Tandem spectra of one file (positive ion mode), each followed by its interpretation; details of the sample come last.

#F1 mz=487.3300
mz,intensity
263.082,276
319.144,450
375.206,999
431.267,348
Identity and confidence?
Likely formula C30H47O3P ([M+H]+, ion C30H48O3P+). Likely class: Benzene and substituted derivatives. (p = 0.98). It comes off at 716 s.
Assigned peaks: 431.267 C26H40O3P+ (C4H8 lost); 375.206 C22H32O3P+; 319.144 C18H24O3P+; 263.082 C14H16O3P+
Structure candidates for C30H47O3P [M+H]+, most likely first: CCP(=O)(Oc1ccc(C(C)(C)C)cc1C(C)(C)C)Oc1ccc(C(C)(C)C)cc1C(C)(C)C (in silico) (0.08); bis(2,4-ditert-butyl-6-methylphenyl) hydrogen phosphite, Cc1cc(C(C)(C)C)cc(C(C)(C)C)c1OP(O)Oc1c(C)cc(C(C)(C)C)cc1C(C)(C)C (0.06); bis(2,4-ditert-butylphenyl) ethyl phosphite, CCOP(Oc1ccc(C(C)(C)C)cc1C(C)(C)C)Oc1ccc(C(C)(C)C)cc1C(C)(C)C (0.04); bis(2,6-ditert-butyl-4-methylphenyl) hydrogen phosphite, Cc1cc(C(C)(C)C)c(OP(O)Oc2c(C(C)(C)C)cc(C)cc2C(C)(C)C)c(C(C)(C)C)c1 (0.04); something else (0.78)

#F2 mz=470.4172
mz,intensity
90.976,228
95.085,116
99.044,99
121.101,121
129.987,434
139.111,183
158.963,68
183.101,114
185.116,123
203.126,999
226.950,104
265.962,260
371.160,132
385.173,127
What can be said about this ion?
Likely formula C28H52O4 ([M+NH4]+, ion C28H56NO4+). (p = 0.93). It comes off at 765 s.
Assigned peaks: 203.126 C10H19O4+; 185.116 C10H17O3+; 139.111 C9H15O+; 121.101 C9H13+; 99.044 C5H7O2+; 95.085 C7H11+
Structure candidates for C28H52O4 [M+NH4]+, most likely first: 10-[(Z)-octadec-9-enoxy]-10-oxodecanoic acid, CCCCCCCCC=CCCCCCCCCOC(=O)CCCCCCCCC(=O)O (0.08); 10-O-[(E)-dec-4-enyl] 1-O-octyl decanedioate, CCCCCC=CCCCOC(=O)CCCCCCCCC(=O)OCCCCCCCC (0.07); something else (0.85)

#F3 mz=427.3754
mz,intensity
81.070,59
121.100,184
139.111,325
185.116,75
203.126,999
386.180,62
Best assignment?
Likely formula C26H50O4 ([M+H]+, ion C26H51O4+). Likely class: Fatty Acyls. (p = 0.99). It comes off at 764 s.
Assigned peaks: 203.126 C10H19O4+; 185.116 C10H17O3+; 139.111 C9H15O+; 121.100 C9H13+; 81.070 C6H9+
Structure candidates for C26H50O4 [M+H]+, most likely first: bis (2ethylhexyl) sebacate, CCCCC(CC)COC(=O)CCCCCCCCC(=O)OCC(CC)CCCC (0.23); Dioctyl sebacate, CCCCCCCCOC(=O)CCCCCCCCC(=O)OCCCCCCCC (0.09); 10-O-(2-ethylhexyl) 1-O-octyl decanedioate, CCCCCCCCOC(=O)CCCCCCCCC(=O)OCC(CC)CCCC (0.05); bis(6-methylheptyl) decanedioate, CC(C)CCCCCOC(=O)CCCCCCCCC(=O)OCCCCCC(C)C (0.04); something else (0.59)

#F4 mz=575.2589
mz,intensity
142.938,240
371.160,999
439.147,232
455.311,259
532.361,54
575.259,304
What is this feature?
No confident match or formula. It comes off at 760 s.

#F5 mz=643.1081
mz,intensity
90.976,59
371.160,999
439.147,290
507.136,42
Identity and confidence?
No annotation. It comes off at 721 s.

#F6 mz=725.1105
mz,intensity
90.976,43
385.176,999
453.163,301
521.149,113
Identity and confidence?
Unassigned. It comes off at 784 s.

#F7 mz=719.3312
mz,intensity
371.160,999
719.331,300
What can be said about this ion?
No confident match or formula. It comes off at 719 s.

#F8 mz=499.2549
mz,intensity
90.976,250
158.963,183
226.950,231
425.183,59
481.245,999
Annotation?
Not annotated. It comes off at 740 s.

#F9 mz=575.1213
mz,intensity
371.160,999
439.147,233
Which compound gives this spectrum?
Unassigned. It comes off at 707 s.

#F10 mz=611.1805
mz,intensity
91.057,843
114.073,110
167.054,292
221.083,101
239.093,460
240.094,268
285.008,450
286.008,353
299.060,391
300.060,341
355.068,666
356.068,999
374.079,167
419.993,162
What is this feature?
No confident match or formula. It comes off at 708 s.

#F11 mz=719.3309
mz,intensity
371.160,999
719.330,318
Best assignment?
No annotation. It comes off at 713 s.

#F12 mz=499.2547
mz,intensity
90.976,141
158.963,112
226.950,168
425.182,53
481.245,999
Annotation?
Not annotated. It comes off at 735 s.

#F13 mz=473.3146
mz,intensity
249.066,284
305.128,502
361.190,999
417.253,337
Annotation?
Likely formula C29H45O3P ([M+H]+, ion C29H46O3P+). (p = 0.92). It comes off at 703 s.
Assigned peaks: 417.253 C25H38O3P+ (C4H8 lost); 361.190 C21H30O3P+; 305.128 C17H22O3P+; 249.066 C13H14O3P+
Structure candidates for C29H45O3P [M+H]+, most likely first: CC(C)(C)c1ccc(OP(C)(=O)Oc2ccc(C(C)(C)C)cc2C(C)(C)C)c(C(C)(C)C)c1 (0.25); bis(2,4-ditert-butylphenyl) methyl phosphite, COP(Oc1ccc(C(C)(C)C)cc1C(C)(C)C)Oc1ccc(C(C)(C)C)cc1C(C)(C)C (0.14); Cc1cc(C(C)(C)C)c(OP(O)Oc2ccc(C(C)(C)C)cc2C(C)(C)C)c(C(C)(C)C)c1 (0.11); something else (0.50)

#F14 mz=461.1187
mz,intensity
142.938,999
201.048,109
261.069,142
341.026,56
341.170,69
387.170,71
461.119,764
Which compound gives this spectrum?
Not annotated. It comes off at 759 s.

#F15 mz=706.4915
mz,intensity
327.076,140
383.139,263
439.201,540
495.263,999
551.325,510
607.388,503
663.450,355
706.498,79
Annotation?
Unassigned. It comes off at 773 s.

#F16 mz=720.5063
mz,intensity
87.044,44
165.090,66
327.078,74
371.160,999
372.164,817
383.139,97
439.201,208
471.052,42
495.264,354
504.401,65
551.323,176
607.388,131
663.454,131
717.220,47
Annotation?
No annotation. It comes off at 730 s.

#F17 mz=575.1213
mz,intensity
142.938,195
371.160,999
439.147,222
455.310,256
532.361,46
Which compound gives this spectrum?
No annotation. It comes off at 759 s.

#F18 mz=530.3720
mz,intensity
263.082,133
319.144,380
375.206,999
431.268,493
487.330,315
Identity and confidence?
Unassigned. It comes off at 716 s.

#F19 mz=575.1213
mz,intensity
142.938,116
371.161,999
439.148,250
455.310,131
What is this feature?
Unknown. It comes off at 752 s.

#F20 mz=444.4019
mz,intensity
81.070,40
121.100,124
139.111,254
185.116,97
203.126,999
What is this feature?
Ion formula C26H54NO4+; adduct and structure open. Likely class: Fatty Acyls. (p = 1.00). It comes off at 764 s.
Assigned peaks: 203.126 C10H19O4+; 185.116 C10H17O3+; 139.111 C9H15O+; 121.100 C9H13+; 81.070 C6H9+

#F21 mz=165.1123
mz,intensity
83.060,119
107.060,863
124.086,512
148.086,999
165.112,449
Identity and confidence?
Ion formula C8H13N4+; adduct and structure open. (p = 1.00). It comes off at 784 s.
Assigned peaks: 165.112 C8H13N4+ (precursor); 148.086 C8H10N3+ (NH3 lost); 124.086 C6H10N3+ (C2H3N lost); 107.060 C6H7N2+ (C2H6N2 lost); 83.060 C4H7N2+ (C4H6N2 lost)

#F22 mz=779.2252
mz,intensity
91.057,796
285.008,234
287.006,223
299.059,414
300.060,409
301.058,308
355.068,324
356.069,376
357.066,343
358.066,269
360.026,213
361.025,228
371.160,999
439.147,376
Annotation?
No confident match or formula. It comes off at 746 s.

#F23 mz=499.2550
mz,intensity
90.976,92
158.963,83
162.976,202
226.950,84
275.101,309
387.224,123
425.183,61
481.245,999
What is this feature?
Unassigned. It comes off at 727 s.

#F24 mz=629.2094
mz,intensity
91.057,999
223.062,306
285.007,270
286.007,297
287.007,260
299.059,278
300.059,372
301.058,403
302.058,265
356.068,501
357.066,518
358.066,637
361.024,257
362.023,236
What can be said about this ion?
Unassigned. It comes off at 777 s.

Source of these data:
Source given for the study: environmental samples
Acquired on: Q Exactive
Study design: Non-targeted LC-MS/MS of seawater dissolved organic matter and sea spray aerosol from a mesocosm experiment with induced phytoplankton blooms. Samples come from three blooms and replicate mesocosm tanks (MART A, B, C), with filter, PPL and methanol blanks.
Setting: BEAST 2018 mesocosm experiment
Bloom: 3
Material: sea spray aerosol
Dataset: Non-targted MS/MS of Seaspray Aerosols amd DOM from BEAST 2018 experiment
